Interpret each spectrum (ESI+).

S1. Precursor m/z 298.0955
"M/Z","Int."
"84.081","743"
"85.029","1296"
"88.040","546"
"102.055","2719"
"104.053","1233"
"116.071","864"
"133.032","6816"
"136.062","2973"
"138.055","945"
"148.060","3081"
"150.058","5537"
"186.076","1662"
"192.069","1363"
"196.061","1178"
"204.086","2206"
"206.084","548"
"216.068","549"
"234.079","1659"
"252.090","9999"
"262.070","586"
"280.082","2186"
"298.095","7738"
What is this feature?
Best ion formula, uncertain: C10H20NO7S+. It comes off at 0.4 min.
Annotated peaks: 298.095: C10H20NO7S+ (precursor) | 252.090: C9H18NO5S+ (CH2O2 lost) | 206.084: C8H16NO3S+ (C2H4O4 lost) | 204.086: C8H14NO5+ (C2H6O2S lost) | 196.061: C9H10NO4+ | 192.069: C7H14NO3S+ | 186.076: C8H12NO4+ | 150.058: C5H12NO2S+ | 148.060: C5H10NO4+ | 138.055: C7H8NO2+ | 133.032: C5H9O2S+ | 116.071: C5H10NO2+ | 104.053: C4H10NS+ | 102.055: C4H8NO2+ | 88.040: C3H6NO2+ | 85.029: C4H5O2+ | 84.081: C5H10N+
Chance of each structure for C10H19NO7S [M+H]+: CSCCC(NC(=O)C(O)C(O)C(O)CO)C(=O)O (in silico): 17% | other: 83%

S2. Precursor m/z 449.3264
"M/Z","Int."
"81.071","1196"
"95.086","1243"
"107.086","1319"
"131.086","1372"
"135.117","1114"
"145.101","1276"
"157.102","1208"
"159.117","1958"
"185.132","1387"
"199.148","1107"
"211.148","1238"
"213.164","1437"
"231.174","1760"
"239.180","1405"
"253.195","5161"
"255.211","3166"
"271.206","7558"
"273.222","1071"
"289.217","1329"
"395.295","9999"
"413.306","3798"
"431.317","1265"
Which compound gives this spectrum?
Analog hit: a known compound | CC(CCC(O)CCO)C1CCC2C3C(O)CC4CC(O)CCC4(C)C3CC(O)C12C | [M+H-H2O]+ | delta +27.9949 | +CO. Ion formula C27H45O5+. The scaffold is a hypothesis. It comes off at 4.3 min.
Annotated peaks: 413.306: C27H41O3+ (2 H2O lost) | 395.295: C27H39O2+ (3 H2O lost) | 271.206: C19H27O+ | 255.211: C19H27+ | 239.180: C18H23+ | 213.164: C16H21+ | 211.148: C16H19+ | 199.148: C15H19+ | 185.132: C14H17+ | 159.117: C12H15+ | 157.102: C12H13+ | 145.101: C11H13+ | 135.117: C10H15+ | 131.086: C10H11+ | 107.086: C8H11+ | 95.086: C7H11+

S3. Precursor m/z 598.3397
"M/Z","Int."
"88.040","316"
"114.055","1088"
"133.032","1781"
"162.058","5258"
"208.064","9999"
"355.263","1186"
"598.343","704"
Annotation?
C31H52NO8S+; most likely C31H51NO8S as [M+H]+. No structure assigned. Class: Steroids and steroid derivatives. It comes off at 5.0 min.
Annotated peaks: 598.343: C31H52NO8S+ (precursor) | 355.263: C24H35O2+ | 208.064: C7H14NO4S+ | 162.058: C6H12NO2S+ | 133.032: C5H9O2S+ | 114.055: C5H8NO2+
Chance of each structure for C31H51NO8S [M+H]+: CSCCC(NCC(=O)OC1CCC2(C)C(C1)CC(O)C1C2CC(O)C2(C)C(C(C)CCC(=O)O)CCC12)C(=O)O (in silico): 17% | other: 83%

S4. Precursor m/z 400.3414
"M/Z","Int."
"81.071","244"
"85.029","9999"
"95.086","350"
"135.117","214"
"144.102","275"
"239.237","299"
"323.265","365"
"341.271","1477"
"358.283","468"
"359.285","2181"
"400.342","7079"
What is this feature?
Composition C23H46NO4+; not identified further. Class: Fatty Acyls. It comes off at 5.7 min.
Annotated peaks: 400.342: C23H46NO4+ (precursor) | 85.029: C4H5O2+

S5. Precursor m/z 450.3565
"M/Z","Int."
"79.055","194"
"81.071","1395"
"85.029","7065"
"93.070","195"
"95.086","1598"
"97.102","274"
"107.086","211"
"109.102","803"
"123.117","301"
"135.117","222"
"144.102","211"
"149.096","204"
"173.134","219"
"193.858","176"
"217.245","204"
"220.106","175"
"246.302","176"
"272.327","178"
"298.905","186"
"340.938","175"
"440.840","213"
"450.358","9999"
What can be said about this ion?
Composition C27H48NO4+; not identified further. Class: Fatty Acyls. It comes off at 5.7 min.
Annotated peaks: 450.358: C27H48NO4+ (precursor) | 123.117: C9H15+ | 109.102: C8H13+ | 95.086: C7H11+ | 85.029: C4H5O2+ | 81.071: C6H9+

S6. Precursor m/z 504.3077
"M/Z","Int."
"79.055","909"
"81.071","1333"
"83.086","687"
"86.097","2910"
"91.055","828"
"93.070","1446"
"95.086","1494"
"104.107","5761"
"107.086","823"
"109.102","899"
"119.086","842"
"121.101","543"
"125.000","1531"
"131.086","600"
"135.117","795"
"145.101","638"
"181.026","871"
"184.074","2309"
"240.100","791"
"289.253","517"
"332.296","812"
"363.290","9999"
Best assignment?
Composition C25H47NO7P+; not identified further. Class: Glycerophospholipids. It comes off at 6.0 min.
Annotated peaks: 363.290: C23H39O3+ | 332.296: C22H38NO+ | 289.253: C20H33O+ | 240.100: C8H19NO5P+ | 184.074: C5H15NO4P+ | 181.026: C5H10O5P+ | 145.101: C11H13+ | 135.117: C10H15+ | 131.086: C10H11+ | 125.000: C2H6O4P+ | 121.101: C9H13+ | 119.086: C9H11+ | 109.102: C8H13+ | 107.086: C8H11+ | 104.107: C5H14NO+ | 95.086: C7H11+ | 93.070: C7H9+ | 91.055: C7H7+ | 86.097: C5H12N+ | 83.086: C6H11+ | 81.071: C6H9+ | 79.055: C6H7+

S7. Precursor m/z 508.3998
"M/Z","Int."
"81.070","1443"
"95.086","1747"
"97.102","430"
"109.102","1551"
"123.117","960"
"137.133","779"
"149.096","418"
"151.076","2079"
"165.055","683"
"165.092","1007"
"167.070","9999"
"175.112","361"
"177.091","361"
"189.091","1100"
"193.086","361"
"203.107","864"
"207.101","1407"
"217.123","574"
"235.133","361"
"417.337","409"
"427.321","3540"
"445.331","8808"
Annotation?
Formula only (level 4): ion C30H54NO5+; adduct uncertain. It comes off at 6.8 min.
Annotated peaks: 445.331: C28H45O4+ (C2H9NO lost) | 427.321: C28H43O3+ (C2H11NO2 lost) | 417.337: C27H45O3+ (C3H9NO2 lost) | 217.123: C14H17O2+ | 207.101: C12H15O3+ | 203.107: C13H15O2+ | 189.091: C12H13O2+ | 167.070: C9H11O3+ | 165.092: C10H13O2+ | 165.055: C9H9O3+ | 151.076: C9H11O2+ | 149.096: C10H13O+ | 137.133: C10H17+ | 123.117: C9H15+ | 109.102: C8H13+ | 97.102: C7H13+ | 95.086: C7H11+ | 81.070: C6H9+

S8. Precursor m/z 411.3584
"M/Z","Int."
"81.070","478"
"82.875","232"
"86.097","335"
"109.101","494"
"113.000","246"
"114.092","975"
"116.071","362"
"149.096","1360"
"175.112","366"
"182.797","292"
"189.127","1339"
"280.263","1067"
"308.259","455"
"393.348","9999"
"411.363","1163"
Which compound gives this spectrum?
Composition C24H47N2O3+; not identified further. It comes off at 6.8 min.
Annotated peaks: 411.363: C24H47N2O3+ (precursor) | 393.348: C24H45N2O2+ (H2O lost) | 308.259: C19H34NO2+ | 280.263: C18H34NO+ | 149.096: C10H13O+ | 114.092: C6H12NO+ | 109.101: C8H13+ | 81.070: C6H9+

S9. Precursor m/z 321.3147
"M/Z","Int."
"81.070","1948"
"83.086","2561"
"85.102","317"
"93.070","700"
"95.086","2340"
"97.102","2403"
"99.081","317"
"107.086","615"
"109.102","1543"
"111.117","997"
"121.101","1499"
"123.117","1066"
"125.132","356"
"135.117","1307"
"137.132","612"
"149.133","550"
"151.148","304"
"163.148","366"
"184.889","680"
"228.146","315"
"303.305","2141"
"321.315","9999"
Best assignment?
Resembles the [M+H-H2O]+ spectrum of FA 18:1 (m/z 265.2526); the precursor differs by +C4H8. Ion formula C22H41O+. Suggests C4H8 more (longer chain). The formula is firmer than the structure. It comes off at 8.3 min.
Annotated peaks: 321.315: C22H41O+ (precursor) | 303.305: C22H39+ (H2O lost) | 163.148: C12H19+ | 151.148: C11H19+ | 149.133: C11H17+ | 137.132: C10H17+ | 135.117: C10H15+ | 125.132: C9H17+ | 123.117: C9H15+ | 121.101: C9H13+ | 111.117: C8H15+ | 109.102: C8H13+ | 107.086: C8H11+ | 99.081: C6H11O+ | 97.102: C7H13+ | 95.086: C7H11+ | 93.070: C7H9+ | 85.102: C6H13+ | 83.086: C6H11+ | 81.070: C6H9+

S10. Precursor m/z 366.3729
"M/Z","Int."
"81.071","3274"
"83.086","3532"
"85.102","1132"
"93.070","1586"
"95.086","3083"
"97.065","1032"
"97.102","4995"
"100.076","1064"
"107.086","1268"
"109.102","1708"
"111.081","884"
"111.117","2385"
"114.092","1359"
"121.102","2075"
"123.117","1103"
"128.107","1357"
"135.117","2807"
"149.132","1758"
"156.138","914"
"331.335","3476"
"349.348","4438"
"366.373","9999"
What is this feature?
C24H48NO+; most likely C24H47NO as [M+H]+. No structure assigned. Class: Fatty Acyls. It comes off at 8.7 min.
Annotated peaks: 366.373: C24H48NO+ (precursor) | 349.348: C24H45O+ (NH3 lost) | 156.138: C9H18NO+ | 149.132: C11H17+ | 135.117: C10H15+ | 128.107: C7H14NO+ | 123.117: C9H15+ | 121.102: C9H13+ | 114.092: C6H12NO+ | 111.117: C8H15+ | 111.081: C7H11O+ | 109.102: C8H13+ | 107.086: C8H11+ | 100.076: C5H10NO+ | 97.102: C7H13+ | 97.065: C6H9O+ | 95.086: C7H11+ | 93.070: C7H9+ | 85.102: C6H13+ | 83.086: C6H11+ | 81.071: C6H9+

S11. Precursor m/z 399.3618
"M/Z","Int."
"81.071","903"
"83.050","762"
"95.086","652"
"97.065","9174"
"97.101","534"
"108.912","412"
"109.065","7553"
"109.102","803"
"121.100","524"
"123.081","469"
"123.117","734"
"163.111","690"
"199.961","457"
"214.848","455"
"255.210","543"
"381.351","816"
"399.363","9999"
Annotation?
C28H47O+; most likely C28H46O as [M+H]+. No structure assigned. Class: Steroids and steroid derivatives. It comes off at 9.3 min.
Annotated peaks: 399.363: C28H47O+ (precursor) | 163.111: C11H15O+ | 123.117: C9H15+ | 123.081: C8H11O+ | 109.102: C8H13+ | 109.065: C7H9O+ | 97.101: C7H13+ | 97.065: C6H9O+ | 95.086: C7H11+ | 83.050: C5H7O+ | 81.071: C6H9+
Chance of each structure for C28H46O [M+H]+: campest-4-en-3-one, CC(C)C(C)CCC(C)C1CCC2C3CCC4=CC(=O)CCC4(C)C3CCC12C: 30% | CCC(C)CCCC(C)C1CCC2C3CCC4=CC(=O)CCC4(C)C3CCC12C: 7% | CCC(CCCC1CCC2C3CCC4=CC(=O)CCC4(C)C3CCC12C)C(C)C: 4% | CC(C)CCCC(C)C1CCC2C3C(C)CC4=CC(=O)CCC4(C)C3CCC12C: 3% | other: 56%

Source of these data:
Organism or sample type: Mus musculus
Acquired on: Q Exactive
Study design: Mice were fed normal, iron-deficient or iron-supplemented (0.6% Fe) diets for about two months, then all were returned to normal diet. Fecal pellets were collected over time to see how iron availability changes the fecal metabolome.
Sample metadata: time: day 19; material: feces; treatment: iron-deficient diet; diet phase: returned to normal diet; health: healthy; method: C18 reverse phase, ESI positive, Q Exactive, microflow; extract: methanol-water (4:1)
Title: 09182020 Mouse diet study microflow
